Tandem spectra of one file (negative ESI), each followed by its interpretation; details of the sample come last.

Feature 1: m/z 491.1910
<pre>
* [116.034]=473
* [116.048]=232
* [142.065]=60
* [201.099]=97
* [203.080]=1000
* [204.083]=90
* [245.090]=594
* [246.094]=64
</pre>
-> The ion is C26H27N4O6-. Another ion of the same compound would help confirm this. (p = 0.98). Elutes at 86 s. Collision energy 37.

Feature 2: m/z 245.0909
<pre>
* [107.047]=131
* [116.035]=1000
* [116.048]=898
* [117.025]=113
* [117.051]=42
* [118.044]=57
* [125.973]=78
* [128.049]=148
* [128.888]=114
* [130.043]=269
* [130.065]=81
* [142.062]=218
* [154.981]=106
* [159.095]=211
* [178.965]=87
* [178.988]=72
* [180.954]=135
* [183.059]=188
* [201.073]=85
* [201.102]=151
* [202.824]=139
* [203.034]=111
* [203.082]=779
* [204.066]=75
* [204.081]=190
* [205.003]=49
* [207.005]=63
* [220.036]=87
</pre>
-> The ion is C13H13N2O3-. Class: Carboxylic acids and derivatives. (p = 0.99). Elutes at 243 s. Collision energy 17.

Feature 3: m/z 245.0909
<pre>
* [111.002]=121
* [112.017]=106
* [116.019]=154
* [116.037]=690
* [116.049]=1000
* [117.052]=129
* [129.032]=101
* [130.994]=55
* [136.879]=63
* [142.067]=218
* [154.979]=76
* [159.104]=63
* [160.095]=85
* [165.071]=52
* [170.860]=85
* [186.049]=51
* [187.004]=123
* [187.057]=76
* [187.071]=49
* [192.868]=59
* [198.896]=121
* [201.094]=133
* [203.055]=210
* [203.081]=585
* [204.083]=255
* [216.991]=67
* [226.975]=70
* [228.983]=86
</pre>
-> The ion is C13H13N2O3-. Class: Carboxylic acids and derivatives. (p = 0.98). Elutes at 266 s. Collision energy 17.

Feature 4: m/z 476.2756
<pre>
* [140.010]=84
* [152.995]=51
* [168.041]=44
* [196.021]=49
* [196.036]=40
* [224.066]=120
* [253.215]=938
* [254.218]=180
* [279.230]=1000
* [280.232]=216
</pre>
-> lysophosphatidylethanolamine; LPE 18:2; C23H44NO7P; [M-H]-. Elutes at 502 s. Collision energy 36.

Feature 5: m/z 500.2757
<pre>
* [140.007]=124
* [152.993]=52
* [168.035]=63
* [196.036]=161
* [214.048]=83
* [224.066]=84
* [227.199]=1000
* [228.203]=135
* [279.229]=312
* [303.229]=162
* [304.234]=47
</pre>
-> LPE 20:4, C25H44NO7P, [M-H]-; lysophosphatidylethanolamine by its class-specific fragments. Elutes at 505 s. Collision energy 38.

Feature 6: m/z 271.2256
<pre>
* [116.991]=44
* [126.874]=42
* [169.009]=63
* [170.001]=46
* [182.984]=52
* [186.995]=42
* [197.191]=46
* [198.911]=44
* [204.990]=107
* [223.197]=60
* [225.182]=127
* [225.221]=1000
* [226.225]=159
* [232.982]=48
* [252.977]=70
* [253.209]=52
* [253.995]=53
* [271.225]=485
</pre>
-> The ion is C16H31O3-. Class: Fatty Acyls. (p = 0.99). Elutes at 514 s. Collision energy 19.

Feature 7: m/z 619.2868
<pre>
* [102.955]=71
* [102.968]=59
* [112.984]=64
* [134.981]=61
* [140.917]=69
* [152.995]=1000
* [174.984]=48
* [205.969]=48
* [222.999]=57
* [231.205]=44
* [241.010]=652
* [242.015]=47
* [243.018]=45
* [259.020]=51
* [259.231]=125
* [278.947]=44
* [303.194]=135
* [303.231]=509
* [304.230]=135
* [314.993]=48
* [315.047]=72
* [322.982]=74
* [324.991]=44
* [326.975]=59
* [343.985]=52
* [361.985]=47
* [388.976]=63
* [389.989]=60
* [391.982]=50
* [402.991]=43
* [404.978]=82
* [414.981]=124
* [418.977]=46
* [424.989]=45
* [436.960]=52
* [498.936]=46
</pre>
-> LPI 20:4, C29H49O12P, [M-H]-; lysophosphatidylinositol by its class-specific fragments. Elutes at 516 s. Collision energy 47.

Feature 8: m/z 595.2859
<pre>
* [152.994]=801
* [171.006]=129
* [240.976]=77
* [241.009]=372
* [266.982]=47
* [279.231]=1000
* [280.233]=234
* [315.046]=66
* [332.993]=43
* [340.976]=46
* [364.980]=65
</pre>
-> LPI 18:2, C27H49O12P, [M-H]-; lysophosphatidylinositol by its class-specific fragments. Elutes at 518 s. Collision energy 45.

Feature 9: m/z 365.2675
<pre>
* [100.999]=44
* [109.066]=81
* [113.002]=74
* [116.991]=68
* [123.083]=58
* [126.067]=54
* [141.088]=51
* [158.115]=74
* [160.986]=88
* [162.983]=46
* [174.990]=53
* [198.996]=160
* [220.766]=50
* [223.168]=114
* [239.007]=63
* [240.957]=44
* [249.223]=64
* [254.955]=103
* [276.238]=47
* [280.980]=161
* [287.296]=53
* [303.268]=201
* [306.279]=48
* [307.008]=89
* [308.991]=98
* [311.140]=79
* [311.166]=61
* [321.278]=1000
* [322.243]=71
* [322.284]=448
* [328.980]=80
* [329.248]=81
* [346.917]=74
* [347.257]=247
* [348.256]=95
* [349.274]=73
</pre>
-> The ion is C22H37O4-. (p = 0.95). Elutes at 530 s. Collision energy 27.
Ranked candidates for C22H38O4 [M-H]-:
2-ethyl-3-[(7Z,10Z)-hexadeca-7,10-dienyl]butanedioic acid, CCCCCC=CCC=CCCCCCCC(C(=O)O)C(CC)C(=O)O (13%)
other (87%)

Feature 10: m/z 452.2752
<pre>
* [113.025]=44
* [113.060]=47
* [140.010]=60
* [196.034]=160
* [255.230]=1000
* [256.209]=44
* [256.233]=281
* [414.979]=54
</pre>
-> Level 3: LPE 16:0 | C21H44NO7P | [M-H]-. Elutes at 537 s. Collision energy 34.

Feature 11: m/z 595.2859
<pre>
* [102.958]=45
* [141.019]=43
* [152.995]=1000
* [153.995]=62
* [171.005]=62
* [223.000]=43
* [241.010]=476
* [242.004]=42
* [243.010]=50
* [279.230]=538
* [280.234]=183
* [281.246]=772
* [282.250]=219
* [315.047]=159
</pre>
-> Level 3: LPI 18:2 | C27H49O12P | [M-H]-. Elutes at 553 s. Collision energy 45.

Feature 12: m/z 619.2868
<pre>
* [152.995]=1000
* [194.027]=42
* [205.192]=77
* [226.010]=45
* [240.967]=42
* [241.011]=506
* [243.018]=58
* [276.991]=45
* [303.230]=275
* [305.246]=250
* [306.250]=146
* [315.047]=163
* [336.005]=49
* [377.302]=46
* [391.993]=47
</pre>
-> Lipid: LPI 20:4 (C29H49O12P, [M-H]-). Elutes at 557 s. Collision energy 47.

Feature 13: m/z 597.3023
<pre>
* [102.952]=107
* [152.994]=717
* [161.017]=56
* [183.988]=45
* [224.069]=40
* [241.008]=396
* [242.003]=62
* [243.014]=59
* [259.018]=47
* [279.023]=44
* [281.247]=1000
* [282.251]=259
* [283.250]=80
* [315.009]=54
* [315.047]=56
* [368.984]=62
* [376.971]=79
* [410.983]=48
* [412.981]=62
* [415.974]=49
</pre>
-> Lipid: LPI 18:1 (C27H51O12P, [M-H]-). Double-bond position and branching are not determined. Elutes at 560 s. Collision energy 45.

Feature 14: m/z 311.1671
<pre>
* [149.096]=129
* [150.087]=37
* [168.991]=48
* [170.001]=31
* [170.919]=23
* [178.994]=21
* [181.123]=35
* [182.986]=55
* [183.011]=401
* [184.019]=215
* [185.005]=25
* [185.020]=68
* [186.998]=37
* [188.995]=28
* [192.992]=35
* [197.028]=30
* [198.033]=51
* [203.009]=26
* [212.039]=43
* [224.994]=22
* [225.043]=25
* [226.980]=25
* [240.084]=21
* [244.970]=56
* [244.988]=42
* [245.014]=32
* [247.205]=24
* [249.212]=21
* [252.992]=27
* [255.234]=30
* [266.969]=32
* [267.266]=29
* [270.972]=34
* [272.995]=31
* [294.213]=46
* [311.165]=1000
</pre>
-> C17H27O3S-; most likely C17H28O3S as [M-H]-. No structure assigned. (p = 0.95). Elutes at 567 s. Collision energy 22.
Ranked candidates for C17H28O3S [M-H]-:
4-undecylbenzenesulfonic acid, CCCCCCCCCCCc1ccc(S(=O)(=O)O)cc1 (29%)
other (71%)

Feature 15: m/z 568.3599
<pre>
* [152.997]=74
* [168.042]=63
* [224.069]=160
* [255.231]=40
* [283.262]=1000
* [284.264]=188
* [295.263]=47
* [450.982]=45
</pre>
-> Lipid LPC 18:0 (C26H54NO7P, [M+HCOO]-); chains and positions are not fixed. (p = 0.91). Elutes at 568 s. Collision energy 43.

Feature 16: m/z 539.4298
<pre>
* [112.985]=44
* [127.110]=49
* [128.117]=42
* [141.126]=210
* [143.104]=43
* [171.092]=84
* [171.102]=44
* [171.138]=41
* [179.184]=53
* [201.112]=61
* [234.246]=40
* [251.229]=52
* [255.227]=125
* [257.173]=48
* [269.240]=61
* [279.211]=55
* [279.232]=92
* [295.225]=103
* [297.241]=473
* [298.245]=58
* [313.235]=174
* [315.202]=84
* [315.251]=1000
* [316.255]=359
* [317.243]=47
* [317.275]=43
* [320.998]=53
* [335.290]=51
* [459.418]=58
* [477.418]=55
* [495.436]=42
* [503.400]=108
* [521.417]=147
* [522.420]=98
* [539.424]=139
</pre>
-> C32H59O6-; most likely C32H60O6 as [M-H]-. No structure assigned. Class: Fatty Acyls. (p = 0.92). Elutes at 593 s. Collision energy 41.

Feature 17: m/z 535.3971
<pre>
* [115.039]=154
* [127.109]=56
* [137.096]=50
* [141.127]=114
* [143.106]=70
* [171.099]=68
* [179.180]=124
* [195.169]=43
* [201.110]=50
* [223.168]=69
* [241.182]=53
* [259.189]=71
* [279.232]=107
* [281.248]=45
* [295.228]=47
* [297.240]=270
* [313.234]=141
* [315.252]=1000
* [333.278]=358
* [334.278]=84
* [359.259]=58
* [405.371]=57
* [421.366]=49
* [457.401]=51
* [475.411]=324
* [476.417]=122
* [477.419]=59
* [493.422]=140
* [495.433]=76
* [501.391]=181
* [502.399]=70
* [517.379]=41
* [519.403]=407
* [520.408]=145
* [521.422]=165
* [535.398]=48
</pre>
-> Best ion formula, uncertain: C32H55O6-. Another ion of the same compound would help confirm this. (p = 0.68). Elutes at 604 s. Collision energy 40.

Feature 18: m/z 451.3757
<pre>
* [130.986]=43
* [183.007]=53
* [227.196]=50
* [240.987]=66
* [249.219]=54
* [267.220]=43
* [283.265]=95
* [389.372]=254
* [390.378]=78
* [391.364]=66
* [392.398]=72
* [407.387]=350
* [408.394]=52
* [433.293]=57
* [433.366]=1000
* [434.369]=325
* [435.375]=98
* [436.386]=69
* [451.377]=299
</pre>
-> The ion is C28H51O4-. (p = 0.97). Elutes at 611 s. Collision energy 34.

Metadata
Species: Homo sapiens
MS platform: Agilent 6550 QTOF
Preparation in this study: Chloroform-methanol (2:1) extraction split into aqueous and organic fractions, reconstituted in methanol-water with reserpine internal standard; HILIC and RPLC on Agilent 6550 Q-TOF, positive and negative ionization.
This injection: material: follicular fluid; method: RPLC negative mode; fertility status: Control; sample source: Follicular fluid
Data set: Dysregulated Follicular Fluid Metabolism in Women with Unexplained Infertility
